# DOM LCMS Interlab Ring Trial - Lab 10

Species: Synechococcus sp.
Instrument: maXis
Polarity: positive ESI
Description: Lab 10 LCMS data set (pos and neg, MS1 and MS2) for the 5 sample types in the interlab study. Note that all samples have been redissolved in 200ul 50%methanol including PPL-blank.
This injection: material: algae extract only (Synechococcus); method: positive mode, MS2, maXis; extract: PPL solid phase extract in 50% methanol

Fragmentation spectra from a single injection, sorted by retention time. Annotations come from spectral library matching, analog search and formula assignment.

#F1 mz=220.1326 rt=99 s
146.0952, 17 (C10H12N+); 147.1004, 8; 148.0750, 57 (C9H10NO+); 149.0780, 5; 150.0911, 6 (C9H12NO+); 154.0495, 5; 176.1427, 7 (C12H18N+); 177.0781, 8 (C10H11NO2+•); 178.0858, 13 (C10H12NO2+); 186.0910, 4 (C12H12NO+); 192.1382, 6 (C12H18NO+); 193.1411, 4; 202.1230, 6 (C13H16NO+); 220.1325, 100 (C13H18NO2+ precursor)
C13H18NO2+; most likely C13H17NO2 as [M+H]+. No structure assigned. Confidence 0.73.

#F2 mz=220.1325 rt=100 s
146.0954, 14 (C10H12N+); 147.0893, 1; 147.1024, 2; 148.0746, 60 (C9H10NO+); 149.0777, 7; 154.0506, 7; 170.0984, 2; 174.0901, 1; 174.1267, 2; 176.0935, 2; 176.1447, 3; 177.0774, 12 (C10H11NO2+•); 178.0850, 20 (C10H12NO2+); 179.0893, 3; 202.1225, 1; 203.1186, 1; 220.1324, 100 (C13H18NO2+ precursor)
C13H18NO2+; most likely C13H17NO2 as [M+H]+. No structure assigned. Confidence 0.74.

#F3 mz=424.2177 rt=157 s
152.1058, 15 (C9H14NO+); 153.0906, 20 (C9H13O2+); 156.0441, 4; 170.1169, 100 (C9H16NO2+); 171.1013, 10 (C9H15O3+); 171.1222, 6; 189.1115, 11 (C9H17O4+); 244.1546, 23 (C12H22NO4+)
The ion is C18H34NO10+. Class: Fatty Acyls. Confidence 0.98.

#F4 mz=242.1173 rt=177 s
156.0969, 4; 167.0704, 5; 168.0801, 4 (C12H10N+); 180.0798, 9 (C13H10N+); 181.0886, 27 (C13H11N+•); 182.0954, 23 (C13H12N+); 183.1029, 10; 196.1115, 20 (C14H14N+); 198.1277, 100 (C14H16N+); 199.1293, 12; 224.1056, 31 (C15H14NO+); 226.0858, 5 (C14H12NO2+); 242.1178, 22 (C15H16NO2+ precursor)
C15H16NO2+; most likely C15H15NO2 as [M+H]+. No structure assigned. Confidence 0.97.

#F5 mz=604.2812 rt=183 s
145.0500, 8 (C6H9O4+); 163.0596, 9 (C6H11O5+); 171.1005, 7 (C9H15O3+); 189.1102, 8; 227.1269, 72 (C12H19O4+); 228.1323, 5; 245.1377, 100 (C12H21O5+); 246.1410, 12; 263.1483, 3
C24H46NO16+; most likely C24H42O16 as [M+NH4]+. No structure assigned. Confidence 0.96.

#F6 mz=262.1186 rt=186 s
147.0543, 35 (C8H7N2O+); 148.0499, 19 (C7H6N3O+); 149.0332, 100 (C7H5N2O2+); 150.0372, 6; 173.0577, 5; 173.1068, 4 (C11H13N2+); 174.0655, 47 (C9H8N3O+); 175.0680, 4; 176.0799, 4; 191.0677, 5; 199.0854, 15 (C12H11N2O+); 201.0530, 3; 202.0603, 65 (C10H8N3O2+); 203.0631, 6; 217.0961, 25 (C12H13N2O2+); 218.0981, 3; 220.0710, 3 (C10H10N3O3+); 234.1221, 2 (C12H16N3O2+)
Putatively Imazapyr (C13H15N3O3, [M+H]+): CC(C)C1(C)N=C(c2ncccc2C(=O)O)NC1=O

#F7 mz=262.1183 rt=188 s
147.0547, 32 (C8H7N2O+); 148.0499, 16 (C7H6N3O+); 149.0338, 100 (C7H5N2O2+); 150.0373, 11; 173.0582, 4; 173.1068, 4 (C11H13N2+); 174.0655, 50 (C9H8N3O+); 175.0663, 3; 175.0865, 3 (C10H11N2O+); 191.0684, 4; 192.0745, 3; 199.0859, 10 (C12H11N2O+); 201.0522, 5; 202.0602, 58 (C10H8N3O2+); 203.0639, 5; 217.0965, 21 (C12H13N2O2+); 218.0996, 4; 220.0697, 9
Neutral formula C13H15N3O3 ([M+H]+); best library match Imazapyr, SMILES CC(C)C1(C)N=C(c2ncccc2C(=O)O)NC1=O. No standard was run, so an isomer is possible.

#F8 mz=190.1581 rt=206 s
145.0876, 3; 146.0955, 20 (C10H12N+); 147.1032, 100 (C10H13N+•); 148.1066, 13; 160.1133, 6; 161.1163, 2; 190.1586, 28 (C13H20N+ precursor)
C13H20N+; most likely C13H19N as [M+H]+. No structure assigned. Confidence 0.96.
Ranked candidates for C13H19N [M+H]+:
  2-butyl-5,6,7,8-tetrahydroquinoline, CCCCc1ccc2c(n1)CCCC2 (11%)
  not listed (89%)

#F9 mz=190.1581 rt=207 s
146.0952, 12 (C10H12N+); 147.1035, 100 (C10H13N+•); 148.1078, 11; 160.1109, 10 (C11H14N+); 161.1194, 2; 190.1582, 22 (C13H20N+ precursor)
C13H20N+; most likely C13H19N as [M+H]+. No structure assigned. Confidence 0.96.
Ranked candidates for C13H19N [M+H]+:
  2-butyl-5,6,7,8-tetrahydroquinoline, CCCCc1ccc2c(n1)CCCC2 (11%)
  not listed (89%)

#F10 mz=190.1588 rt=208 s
146.0952, 13 (C10H12N+); 147.1030, 100 (C10H13N+•); 148.1070, 16; 160.1113, 10 (C11H14N+); 165.0770, 3; 190.1583, 33 (C13H20N+ precursor)
C13H20N+; most likely C13H19N as [M+H]+. No structure assigned. Confidence 0.96.
Ranked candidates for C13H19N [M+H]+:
  2-butyl-5,6,7,8-tetrahydroquinoline, CCCCc1ccc2c(n1)CCCC2 (11%)
  not listed (89%)

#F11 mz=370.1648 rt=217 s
165.0684, 7 (C13H9+); 187.0760, 5; 191.0853, 6 (C15H11+); 193.0644, 17 (C14H9O+); 209.0590, 8 (C14H9O2+); 210.0653, 4; 211.0752, 22 (C14H11O2+); 212.0774, 4; 219.0812, 11; 237.0897, 12 (C16H13O2+); 238.0935, 4; 268.1324, 37 (C17H18NO2+); 286.1434, 7 (C17H20NO3+); 310.1422, 13 (C19H20NO3+); 311.1480, 4; 328.1537, 36 (C19H22NO4+); 329.1575, 5; 370.1642, 100 (C21H24NO5+ precursor)
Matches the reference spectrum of Diacetylmorphine (Heroin). Formula C21H23NO5, ion [M+H]+, structure CC(=O)Oc1ccc2c3c1OC1C(OC(C)=O)C=CC4C(C2)N(C)CCC341.

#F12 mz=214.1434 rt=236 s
146.0720, 20 (C10H10O+•); 151.1117, 16 (C10H15O+); 161.0956, 61 (C11H13O+); 162.0979, 11; 179.1055, 100 (C11H15O2+); 180.1114, 9; 197.1175, 11 (C11H17O3+); 198.1208, 4
C11H20NO3+; most likely C11H16O3 as [M+NH4]+. No structure assigned. Confidence 0.75.
Ranked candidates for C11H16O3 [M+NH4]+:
  Loliolide, CC1(C)CC(O)CC2(C)OC(=O)C=C12 (22%)
  not listed (78%)

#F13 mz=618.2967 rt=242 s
145.0502, 4; 153.0896, 4; 163.0582, 16; 185.1174, 6 (C10H17O3+); 203.1279, 21 (C10H19O4+); 227.1264, 15 (C12H19O4+); 245.1378, 9 (C12H21O5+); 259.1534, 100 (C13H23O5+); 260.1568, 14; 277.1655, 3
C25H48NO16+; most likely C25H44O16 as [M+NH4]+. No structure assigned. Class: Glycerolipids. Confidence 1.00.
Ranked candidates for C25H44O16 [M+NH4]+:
  COC(=O)CCCCCCCC(=O)OCC(COC1OC(CO)C(O)C(O)C1O)OC1OC(CO)C(O)C(O)C1O (in silico) (9%)
  COC(=O)CCCCCCCC(=O)OCC(O)COC1OC(COC2OC(CO)C(O)C(O)C2O)C(O)C(O)C1O (in silico) (3%)
  not listed (88%)

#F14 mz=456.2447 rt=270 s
153.0908, 20 (C9H13O2+); 154.0930, 2; 157.1216, 12 (C9H17O2+); 158.1241, 2; 167.1067, 3; 171.1016, 28 (C9H15O3+); 174.0786, 2; 185.1166, 19 (C10H17O3+); 189.1113, 36 (C9H17O4+); 190.1173, 2; 203.1275, 85 (C10H19O4+); 204.1306, 11; 227.1268, 45 (C12H19O4+); 228.1332, 5; 245.1374, 24 (C12H21O5+); 246.1434, 3; 259.1536, 100 (C13H23O5+); 260.1566, 14
C19H38NO11+; most likely C19H34O11 as [M+NH4]+. No structure assigned. Class: Glycerolipids. Confidence 0.95.

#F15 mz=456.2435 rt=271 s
153.0899, 14 (C9H13O2+); 157.1221, 11 (C9H17O2+); 171.1030, 14 (C12H13N+•); 185.1162, 17 (C10H17O3+); 189.1122, 15 (C9H17O4+); 190.1161, 5; 203.1268, 62 (C10H19O4+); 204.1293, 8; 227.1277, 28 (C12H19O4+); 228.1295, 9; 245.1375, 29 (C12H21O5+); 259.1526, 100 (C13H23O5+)
C19H38NO11+; most likely C19H34O11 as [M+NH4]+. No structure assigned. Confidence 0.96.

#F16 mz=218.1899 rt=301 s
146.0955, 28 (C10H12N+); 147.1027, 74; 160.1114, 13 (C11H14N+); 161.0881, 6; 174.1265, 12 (C12H16N+); 175.1351, 80 (C12H17N+•); 176.1393, 10; 188.1420, 19 (C13H18N+); 189.1501, 33 (C13H19N+•); 190.1585, 10 (C13H20N+); 218.1902, 100 (C15H24N+ precursor)
C15H24N+; most likely C15H23N as [M+H]+. No structure assigned. Confidence 0.96.

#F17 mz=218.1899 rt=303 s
145.0869, 5; 146.0962, 38 (C10H12N+); 147.1032, 55 (C10H13N+•); 148.1102, 2; 160.1107, 13 (C11H14N+); 161.1083, 5; 162.1145, 4; 174.1268, 26 (C12H16N+); 175.1357, 75 (C12H17N+•); 176.1393, 6; 188.1438, 11; 189.1508, 42 (C13H19N+•); 190.1550, 5; 207.1254, 2; 218.1896, 100 (C15H24N+ precursor)
C15H24N+; most likely C15H23N as [M+H]+. No structure assigned. Confidence 0.96.

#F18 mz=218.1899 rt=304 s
146.0946, 43; 147.1036, 59 (C10H13N+•); 148.1086, 4; 160.1114, 11 (C11H14N+); 161.1076, 12; 162.1100, 7; 174.1274, 46 (C12H16N+); 175.1348, 83 (C12H17N+•); 176.1390, 13; 188.1431, 10 (C13H18N+); 189.1504, 46 (C13H19N+•); 190.1549, 11; 218.1898, 100 (C15H24N+ precursor)
C15H24N+; most likely C15H23N as [M+H]+. No structure assigned. Confidence 0.96.

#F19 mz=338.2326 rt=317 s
149.0814, 4; 162.0899, 6 (C10H12NO+); 178.1226, 6 (C11H16NO+); 179.1286, 8; 192.1378, 4; 204.1373, 13 (C13H18NO+); 205.1405, 3; 206.1170, 9 (C12H16NO2+); 206.1539, 3; 232.1335, 4; 260.1994, 9 (C17H26NO+); 261.2031, 4; 270.1834, 4 (C18H24NO+); 288.1955, 100 (C18H26NO2+); 289.1987, 17; 304.1895, 3; 306.2063, 68 (C18H28NO3+); 307.2094, 16
C19H32NO4+; most likely C19H31NO4 as [M+H]+. No structure assigned. Confidence 0.97.
Ranked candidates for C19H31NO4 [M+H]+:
  CCCCCC(O)C=Cc1ocnc1CCCCCCC(=O)OC (24%)
  not listed (76%)

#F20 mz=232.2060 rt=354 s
146.0952, 9 (C10H12N+); 147.1034, 48 (C10H13N+•); 148.1073, 9; 160.1122, 5 (C11H14N+); 161.1188, 3; 174.1283, 5; 175.1349, 4; 188.1427, 13 (C13H18N+); 189.1503, 84 (C13H19N+•); 190.1562, 11; 202.1569, 4; 203.1646, 2; 232.2058, 100 (C16H26N+ precursor)
C16H26N+; most likely C16H25N as [M+H]+. No structure assigned. Confidence 0.94.

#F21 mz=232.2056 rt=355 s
146.0961, 18 (C10H12N+); 147.1038, 51 (C10H13N+•); 148.1076, 8; 160.1111, 15 (C11H14N+); 161.1183, 4; 172.9499, 3; 174.1284, 5; 175.1352, 5; 188.1434, 16 (C13H18N+); 189.1503, 55 (C13H19N+•); 190.1554, 8; 202.1571, 15; 203.1658, 3; 232.2056, 100 (C16H26N+ precursor)
C16H26N+; most likely C16H25N as [M+H]+. No structure assigned. Confidence 0.94.

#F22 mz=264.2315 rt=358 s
147.1157, 5 (C11H15+); 157.1018, 4; 161.0945, 11; 161.1334, 5; 175.1475, 3; 185.1310, 3; 187.1098, 3; 203.1425, 50; 204.1480, 4; 219.1738, 100 (C15H23O+); 220.1779, 12
The ion is C17H30NO+. Confidence 1.00.

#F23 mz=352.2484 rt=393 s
148.1085, 4; 149.0825, 7; 151.1077, 3; 179.1290, 4; 204.1380, 8 (C13H18NO+); 206.1179, 4 (C12H16NO2+); 209.1148, 3; 260.2008, 10 (C17H26NO+); 288.1953, 72 (C18H26NO2+); 289.2013, 7; 320.2210, 100 (C19H30NO3+); 321.2253, 12; 322.2274, 6
C20H34NO4+; most likely C20H33NO4 as [M+H]+. No structure assigned. Confidence 0.98.
Ranked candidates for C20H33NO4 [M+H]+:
  CCCCCCCCCC1C(C(=O)OC)=C(C)NC(C)=C1C(=O)OC (in silico) (5%)
  C=C1CCCC2(C)CC3OC(=O)C(CN(C)CC(OC)OC)C3CC12 (4%)
  CCCCCC(=O)C=CC1CCC(=O)N1CCCCCCC(=O)OC (3%)
  not listed (88%)

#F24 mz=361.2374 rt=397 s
145.0999, 3; 153.1268, 1; 163.1115, 10 (C11H15O+); 181.1217, 100 (C11H17O2+); 182.1251, 10
The ion is C22H33O4+. Confidence 1.00.

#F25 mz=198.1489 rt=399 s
145.0289, 3; 145.1002, 100 (C11H13+); 146.1027, 11; 147.0820, 3; 147.0932, 3; 148.0880, 8; 150.0771, 2; 151.0759, 2; 153.1267, 12 (C10H17O+); 163.1116, 96 (C11H15O+); 164.1145, 11; 165.1184, 3; 181.1221, 55 (C11H17O2+); 182.1248, 5
The ion is C11H20NO2+. Confidence 1.00.

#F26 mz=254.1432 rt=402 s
150.0769, 14 (C6H8N5+); 151.0795, 1; 156.0326, 4; 156.0586, 20 (C6H10N3S+); 157.0613, 2; 158.0487, 2; 168.0339, 1; 170.0498, 5 (C5H8N5S+); 171.0695, 2 (C6H11N4S+); 198.0801, 100 (C7H12N5S+); 199.0828, 10; 200.0755, 4
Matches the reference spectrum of Irgarol. Formula C11H19N5S, ion [M+H]+, structure CSc1nc(NC2CC2)nc(NC(C)(C)C)n1.

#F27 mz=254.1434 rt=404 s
150.0770, 11 (C6H8N5+); 151.0796, 1; 152.0936, 1; 156.0340, 2; 156.0581, 20 (C6H10N3S+); 157.0606, 1; 158.0516, 1; 168.0346, 2; 170.0505, 2; 171.0693, 3 (C6H11N4S+); 198.0798, 100 (C7H12N5S+); 199.0824, 6; 200.0764, 2
C11H19N5S, seen as [M+H]+. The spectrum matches Irgarol, CSc1nc(NC2CC2)nc(NC(C)(C)C)n1 (MSI level 2). Class: Triazines.

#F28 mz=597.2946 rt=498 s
149.0943, 5; 151.1463, 5; 153.1270, 21 (C10H17O+); 154.1295, 5; 169.1599, 5; 183.1372, 23 (C11H19O2+); 195.1381, 4; 233.2253, 14 (C17H29+); 243.2100, 9; 251.2370, 26 (C17H31O+); 261.2206, 14; 262.2259, 5; 279.2311, 87; 280.2349, 18; 353.2679, 100; 354.2710, 25; 355.2729, 4; 579.2839, 9 (C29H36FN8O4+)
C29H38FN8O5+ fits the precursor and fragments; [M+H]+ of C29H37FN8O5. Structure not assigned.

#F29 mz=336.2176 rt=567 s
164.1064, 55 (C10H14NO+); 175.0984, 11 (C11H13NO+•); 193.1087, 17 (C11H15NO2+•); 194.1142, 9; 206.1166, 12 (C12H16NO2+); 208.1299, 8; 210.1129, 10; 220.1331, 13 (C13H18NO2+); 234.1467, 10; 258.1852, 66 (C17H24NO+); 259.1895, 25; 260.1997, 16 (C17H26NO+); 276.1953, 94 (C17H26NO2+); 277.1974, 28; 286.1792, 77 (C18H24NO2+); 287.1830, 13; 304.1908, 100 (C18H26NO3+); 305.1952, 19
C19H30NO4+; most likely C19H29NO4 as [M+H]+. No structure assigned. Confidence 0.97.
